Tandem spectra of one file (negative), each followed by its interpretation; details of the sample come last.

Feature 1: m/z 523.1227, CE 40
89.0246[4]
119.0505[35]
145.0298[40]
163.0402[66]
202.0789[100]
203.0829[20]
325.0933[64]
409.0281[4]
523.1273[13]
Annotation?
Unknown. It comes off at 1.8 min.

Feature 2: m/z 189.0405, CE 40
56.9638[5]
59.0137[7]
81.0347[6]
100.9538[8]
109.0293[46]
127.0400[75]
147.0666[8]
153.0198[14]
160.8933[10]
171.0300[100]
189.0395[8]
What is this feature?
Composition C7H9O6-; not identified further. (p = 1.00). It comes off at 2.0 min.
Peaks:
  59.0137: C2H3O2- (C5H6O4 lost)
  81.0347: C5H5O- (C2H4O5 lost)
  109.0293: C6H5O2- (CH4O4 lost)
  127.0400: C6H7O3- (CH2O3 lost)
  153.0198: C7H5O4- (2 H2O lost)
  171.0300: C7H7O5- (H2O lost)
  189.0395: C7H9O6- precursor

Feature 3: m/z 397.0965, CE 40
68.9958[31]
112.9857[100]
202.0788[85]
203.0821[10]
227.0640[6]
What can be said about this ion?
Composition C12H22NaO13-; not identified further. Another ion of the same compound would help confirm this. (p = 0.98). It comes off at 2.0 min.
Peaks:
  68.9958: CH2NaO2-
  112.9857: C2H2NaO4-

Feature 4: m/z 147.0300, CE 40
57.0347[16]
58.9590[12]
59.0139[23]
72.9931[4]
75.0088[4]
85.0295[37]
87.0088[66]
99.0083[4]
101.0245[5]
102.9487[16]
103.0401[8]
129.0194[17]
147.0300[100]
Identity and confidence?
Composition C5H7O5-; not identified further. (p = 1.00). It comes off at 2.1 min.
Peaks:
  57.0347: C3H5O- (C2H2O4 lost)
  59.0139: C2H3O2- (C3H4O3 lost)
  72.9931: C2HO3- (C3H6O2 lost)
  75.0088: C2H3O3- (C3H4O2 lost)
  85.0295: C4H5O2- (CH2O3 lost)
  87.0088: C3H3O3- (C2H4O2 lost)
  99.0083: C4H3O3- (CH4O2 lost)
  101.0245: C4H5O3- (CH2O2 lost)
  103.0401: C4H7O3- (CO2 lost)
  129.0194: C5H5O4- (H2O lost)
  147.0300: C5H7O5- precursor

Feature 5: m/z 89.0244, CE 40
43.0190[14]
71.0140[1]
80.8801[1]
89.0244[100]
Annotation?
Composition C3H5O3-; not identified further. (p = 1.00). It comes off at 2.1 min.
Peaks:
  43.0190: C2H3O- (CH2O2 lost)
  71.0140: C3H3O2- (H2O lost)
  89.0244: C3H5O3- precursor

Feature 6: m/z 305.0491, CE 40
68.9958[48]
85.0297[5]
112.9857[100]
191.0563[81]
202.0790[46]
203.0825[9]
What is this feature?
Composition C9H12F3O8-; not identified further. Another ion of the same compound would help confirm this. (p = 0.98). It comes off at 2.1 min.
Peaks:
  68.9958: CF3-
  85.0297: C4H5O2-
  112.9857: C2F3O2- (C7H12O6 lost)
  191.0563: C7H11O6- (C2HF3O2 lost)

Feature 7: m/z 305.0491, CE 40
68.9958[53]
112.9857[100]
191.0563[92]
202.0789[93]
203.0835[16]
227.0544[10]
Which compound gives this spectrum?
Composition C9H12F3O8-; not identified further. Another ion of the same compound would help confirm this. (p = 0.98). It comes off at 2.2 min.
Peaks:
  68.9958: CF3-
  112.9857: C2F3O2- (C7H12O6 lost)
  191.0563: C7H11O6- (C2HF3O2 lost)
  227.0544: C8H10F3O4- (CH2O4 lost)

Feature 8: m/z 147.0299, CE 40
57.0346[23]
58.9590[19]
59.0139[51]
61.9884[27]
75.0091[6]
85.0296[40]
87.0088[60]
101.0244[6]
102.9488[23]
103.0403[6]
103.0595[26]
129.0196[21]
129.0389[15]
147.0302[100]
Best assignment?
Composition C5H7O5-; not identified further. (p = 1.00). It comes off at 2.2 min.
Peaks:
  57.0346: C3H5O- (C2H2O4 lost)
  59.0139: C2H3O2- (C3H4O3 lost)
  75.0091: C2H3O3- (C3H4O2 lost)
  85.0296: C4H5O2- (CH2O3 lost)
  87.0088: C3H3O3- (C2H4O2 lost)
  101.0244: C4H5O3- (CH2O2 lost)
  103.0403: C4H7O3- (CO2 lost)
  129.0196: C5H5O4- (H2O lost)
  147.0302: C5H7O5- precursor

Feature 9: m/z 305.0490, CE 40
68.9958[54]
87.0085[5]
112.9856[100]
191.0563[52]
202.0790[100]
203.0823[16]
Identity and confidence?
Composition C9H12F3O8-; not identified further. Another ion of the same compound would help confirm this. (p = 0.98). It comes off at 2.2 min.
Peaks:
  68.9958: CF3-
  87.0085: C3H3O3-
  112.9856: C2F3O2- (C7H12O6 lost)
  191.0563: C7H11O6- (C2HF3O2 lost)

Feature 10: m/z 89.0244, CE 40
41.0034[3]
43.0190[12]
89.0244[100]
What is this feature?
Composition C3H5O3-; not identified further. (p = 1.00). It comes off at 2.3 min.
Peaks:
  41.0034: C2HO- (CH4O2 lost)
  43.0190: C2H3O- (CH2O2 lost)
  89.0244: C3H5O3- precursor

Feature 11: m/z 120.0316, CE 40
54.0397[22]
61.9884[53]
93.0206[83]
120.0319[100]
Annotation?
Composition C4H2N5-; not identified further. (p = 0.99). It comes off at 2.6 min.

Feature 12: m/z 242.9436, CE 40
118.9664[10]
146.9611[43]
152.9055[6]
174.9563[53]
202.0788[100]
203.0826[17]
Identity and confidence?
Not annotated. It comes off at 2.6 min.

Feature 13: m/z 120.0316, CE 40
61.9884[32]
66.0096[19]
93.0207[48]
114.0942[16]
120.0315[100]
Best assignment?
Composition C4H2N5-; not identified further. (p = 1.00). It comes off at 2.7 min.

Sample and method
Instrument: Thermo Orbitrap Exploris 240
Run type: pooled QC
Run details: chromatography: HILIC; Acquity BEH (50 mm length × 2.1 mm i.d. 1.7 µm particle size); material: Plant; treatment factor: No Treatment; tissue factor: Pooled Sample
Project: Untargeted analysis of Gastrolobium bilobum
